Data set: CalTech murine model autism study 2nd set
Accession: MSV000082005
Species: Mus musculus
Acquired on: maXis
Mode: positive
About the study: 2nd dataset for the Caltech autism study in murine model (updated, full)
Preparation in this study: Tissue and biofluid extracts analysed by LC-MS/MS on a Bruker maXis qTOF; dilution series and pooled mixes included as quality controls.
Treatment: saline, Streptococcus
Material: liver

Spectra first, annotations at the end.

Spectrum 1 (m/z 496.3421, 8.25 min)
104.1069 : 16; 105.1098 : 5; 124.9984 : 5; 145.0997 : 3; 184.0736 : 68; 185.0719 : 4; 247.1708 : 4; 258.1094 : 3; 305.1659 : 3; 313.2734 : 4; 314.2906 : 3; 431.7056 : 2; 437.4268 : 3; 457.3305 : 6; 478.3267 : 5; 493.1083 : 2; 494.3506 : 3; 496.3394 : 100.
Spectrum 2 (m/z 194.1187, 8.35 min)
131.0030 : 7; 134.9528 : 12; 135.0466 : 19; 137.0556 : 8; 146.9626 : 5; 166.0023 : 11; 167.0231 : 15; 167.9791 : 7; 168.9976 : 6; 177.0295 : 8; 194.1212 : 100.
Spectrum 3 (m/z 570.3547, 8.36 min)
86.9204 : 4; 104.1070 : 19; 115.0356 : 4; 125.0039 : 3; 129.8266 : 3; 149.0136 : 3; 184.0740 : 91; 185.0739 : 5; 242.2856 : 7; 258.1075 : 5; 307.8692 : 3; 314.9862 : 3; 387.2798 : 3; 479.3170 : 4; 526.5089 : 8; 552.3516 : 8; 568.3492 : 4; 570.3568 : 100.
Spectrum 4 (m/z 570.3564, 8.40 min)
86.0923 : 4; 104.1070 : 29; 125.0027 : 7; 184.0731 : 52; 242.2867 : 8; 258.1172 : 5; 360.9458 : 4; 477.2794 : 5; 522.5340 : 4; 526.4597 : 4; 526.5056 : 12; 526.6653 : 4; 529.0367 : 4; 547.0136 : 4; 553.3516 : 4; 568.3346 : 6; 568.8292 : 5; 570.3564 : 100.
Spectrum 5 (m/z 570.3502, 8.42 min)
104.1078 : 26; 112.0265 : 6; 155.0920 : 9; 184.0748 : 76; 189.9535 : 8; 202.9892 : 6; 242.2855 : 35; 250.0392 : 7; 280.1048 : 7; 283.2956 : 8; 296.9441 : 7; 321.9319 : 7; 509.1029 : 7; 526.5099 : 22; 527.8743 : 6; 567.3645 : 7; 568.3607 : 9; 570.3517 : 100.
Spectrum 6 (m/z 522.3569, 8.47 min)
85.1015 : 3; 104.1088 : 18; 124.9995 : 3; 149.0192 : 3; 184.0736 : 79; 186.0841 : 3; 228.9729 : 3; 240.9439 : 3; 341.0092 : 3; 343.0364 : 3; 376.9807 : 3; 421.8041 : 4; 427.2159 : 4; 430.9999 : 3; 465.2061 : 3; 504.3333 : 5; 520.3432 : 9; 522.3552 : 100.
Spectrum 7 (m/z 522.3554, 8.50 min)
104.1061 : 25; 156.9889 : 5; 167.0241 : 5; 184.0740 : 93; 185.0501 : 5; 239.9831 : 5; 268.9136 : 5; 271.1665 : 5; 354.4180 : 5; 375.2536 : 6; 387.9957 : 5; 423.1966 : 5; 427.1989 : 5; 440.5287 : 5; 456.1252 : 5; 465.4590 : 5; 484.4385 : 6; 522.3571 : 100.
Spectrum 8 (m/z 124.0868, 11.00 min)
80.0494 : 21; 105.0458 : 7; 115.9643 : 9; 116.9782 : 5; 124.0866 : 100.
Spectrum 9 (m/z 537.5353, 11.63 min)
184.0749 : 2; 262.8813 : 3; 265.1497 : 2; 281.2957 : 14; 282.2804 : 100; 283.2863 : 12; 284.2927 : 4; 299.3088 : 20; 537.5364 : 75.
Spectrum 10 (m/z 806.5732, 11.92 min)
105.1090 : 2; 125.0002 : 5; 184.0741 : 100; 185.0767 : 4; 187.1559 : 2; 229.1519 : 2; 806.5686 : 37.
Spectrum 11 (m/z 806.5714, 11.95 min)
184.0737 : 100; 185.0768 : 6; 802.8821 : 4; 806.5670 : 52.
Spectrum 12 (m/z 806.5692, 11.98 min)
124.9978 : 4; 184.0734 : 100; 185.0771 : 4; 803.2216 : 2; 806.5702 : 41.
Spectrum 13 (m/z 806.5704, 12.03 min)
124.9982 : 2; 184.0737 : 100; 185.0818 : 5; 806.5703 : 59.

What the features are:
1 (496.3421): [M+H]+ of LPC 16:0, C24H50NO7P (rule-based lipid annotation). The spectrum gives chain length, not branching or attachment site.
Peaks:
- 104.1069: C5H14NO+
- 184.0736: C5H15NO4P+
- 247.1708: C16H23O2+
- 313.2734: C19H37O3+
- 457.3305: C22H50O7P+ (loss of C2HN)
- 478.3267: C24H49NO6P+ (loss of H2O)
- 496.3394: precursor
2 (194.1187): No confident match or formula.
3 (570.3547): lysophosphatidylcholine; LPC 22:5; C30H52NO7P; [M+H]+.
Peaks:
- 104.1070: C5H14NO+
- 184.0740: C5H15NO4P+
- 242.2856: C16H36N+
- 570.3568: precursor
4 (570.3564): lysophosphatidylcholine; LPC 22:5; C30H52NO7P; [M+H]+.
Peaks:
- 104.1070: C5H14NO+
- 184.0731: C5H15NO4P+
- 242.2867: C16H36N+
- 477.2794: C27H42O5P+ (loss of C3H11NO2)
- 570.3564: precursor
5 (570.3502): No confident match or formula.
6 (522.3569): The ion is C26H53NO7P+. Likely class: Glycerophospholipids.
Peaks:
- 124.9995: C2H6O4P+
- 184.0736: C5H15NO4P+
- 522.3552: precursor
7 (522.3554): Fragments are those of a lysophosphatidylcholine. Mass fits LPC 18:1, C26H52NO7P, as [M+H]+.
Peaks:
- 104.1061: C5H14NO+
- 156.9889: C2H6O6P+
- 184.0740: C5H15NO4P+
- 271.1665: C11H28O5P+
- 375.2536: C23H35O4+
- 522.3571: precursor
8 (124.0868): Ion C6H10N3+, likely [M+H]+ of C6H9N3; structure open.
Peaks:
- 80.0494: C5H6N+ (loss of CH4N2)
- 124.0866: precursor
9 (537.5353): Ion C34H69N2O2+, likely [M+H]+ of C34H68N2O2; structure open. Likely class: Fatty Acyls.
Ranked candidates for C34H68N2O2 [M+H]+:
- N-[2-(hexadecanoylamino)ethyl]hexadecanamide, CCCCCCCCCCCCCCCC(=O)NCCNC(=O)CCCCCCCCCCCCCCC: 57%
- something else: 43%
Peaks:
- 281.2957: C18H37N2+
- 282.2804: C18H36NO+
- 299.3088: C18H39N2O+
- 537.5364: precursor
10 (806.5732): Fragments are those of a phosphatidylcholine. Mass fits PC 38:6, C46H80NO8P, as [M+H]+. Sum composition; the individual chains are not resolved.
Peaks:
- 125.0002: C2H6O4P+
- 184.0741: C5H15NO4P+
- 806.5686: precursor
11 (806.5714): PC 38:6, C46H80NO8P, [M+H]+; phosphatidylcholine by its class-specific fragments. Sum composition; the individual chains are not resolved.
Peaks:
- 184.0737: C5H15NO4P+
- 806.5670: precursor
12 (806.5692): Level 3: PC 38:6 | C46H80NO8P | [M+H]+.
Peaks:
- 184.0734: C5H15NO4P+
- 806.5702: precursor
13 (806.5704): Fragments are those of a phosphatidylcholine. Mass fits PC 38:6, C46H80NO8P, as [M+H]+. Sum composition; the individual chains are not resolved.
Peaks:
- 184.0737: C5H15NO4P+
- 185.0818: C9H13O4+
- 806.5703: precursor
